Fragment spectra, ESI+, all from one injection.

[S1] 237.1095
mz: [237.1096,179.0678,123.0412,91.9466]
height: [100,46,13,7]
annotation: ["C11H18NaO4+ (precursor)","C8H12NaO3+ (loss of C3H6O)","C5H8NaO2+ (loss of C6H10O2)",null]
Best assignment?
The ion is C11H18NaO4+. Confidence 0.94. Eluted at 8.9 min.

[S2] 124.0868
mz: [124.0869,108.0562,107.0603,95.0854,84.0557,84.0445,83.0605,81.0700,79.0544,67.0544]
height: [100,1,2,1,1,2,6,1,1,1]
annotation: ["C6H10N3+ (precursor)","C5H6N3+ (loss of CH4)","C6H7N2+ (loss of NH3)",null,"C3H6N3+ (loss of C3H4)",null,"C4H7N2+ (loss of C2H3N)",null,null,"C5H7+ (loss of CH3N3)"]
What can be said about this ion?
The ion is C6H10N3+. Class: Diazines. Confidence 1.00. Eluted at 9.1 min.

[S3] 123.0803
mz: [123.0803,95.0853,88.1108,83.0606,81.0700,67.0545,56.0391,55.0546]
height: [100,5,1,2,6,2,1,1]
annotation: ["C8H11O+ (precursor)","C7H11+ (loss of CO)",null,null,"C6H9+ (loss of C2H2O)","C5H7+ (loss of C3H4O)",null,"C4H7+ (loss of C4H4O)"]
What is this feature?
C8H11O+; most likely C8H10O as [M+H]+. No structure assigned. Confidence 0.93. Eluted at 9.6 min.
Ranked candidates for C8H10O [M+H]+: 17% 4-Ethylphenol, CCc1ccc(O)cc1; 4% 2-Phenylethanol, OCCc1ccccc1; 3% 2-Ethylphenol, CCc1ccccc1O; 3% 2-Methylbenzyl alcohol, Cc1ccccc1CO; 73% something else

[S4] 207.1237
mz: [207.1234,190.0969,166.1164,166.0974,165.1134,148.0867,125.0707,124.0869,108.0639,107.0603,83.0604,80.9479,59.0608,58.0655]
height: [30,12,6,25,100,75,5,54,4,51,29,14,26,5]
annotation: ["C10H15N4O+ (precursor)","C10H12N3O+ (loss of NH3)",null,"C8H12N3O+ (loss of C2H3N)","C8H13N4+ (loss of C2H2O)","C8H10N3+ (loss of C2H5NO)","C6H9N2O+ (loss of C4H6N2)","C6H10N3+ (loss of C4H5NO)",null,"C6H7N2+ (loss of C4H8N2O)","C4H7N2+ (loss of C6H8N2O)",null,"C2H7N2+ (loss of C8H8N2O)","C3H8N+ (loss of C7H7N3O)"]
What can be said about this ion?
The ion is C10H15N4O+. Confidence 0.99. Eluted at 11.8 min.

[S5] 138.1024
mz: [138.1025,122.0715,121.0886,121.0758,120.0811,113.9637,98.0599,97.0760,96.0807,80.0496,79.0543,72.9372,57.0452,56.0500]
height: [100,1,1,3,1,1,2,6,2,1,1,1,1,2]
annotation: ["C7H12N3+ (precursor)","C6H8N3+ (loss of CH4)",null,"C7H9N2+ (loss of NH3)",null,null,null,"C5H9N2+ (loss of C2H3N)","C6H10N+ (loss of CH2N2)","C5H6N+ (loss of C2H6N2)","C6H7+ (loss of CH5N3)",null,"C2H5N2+ (loss of C5H7N)","C3H6N+ (loss of C4H6N2)"]
What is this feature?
The ion is C7H12N3+. Confidence 1.00. Eluted at 11.8 min.

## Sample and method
Acquired on: Q Exactive
Run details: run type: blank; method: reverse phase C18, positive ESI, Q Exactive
Title: ABX 3D Mouse Plates 1-16
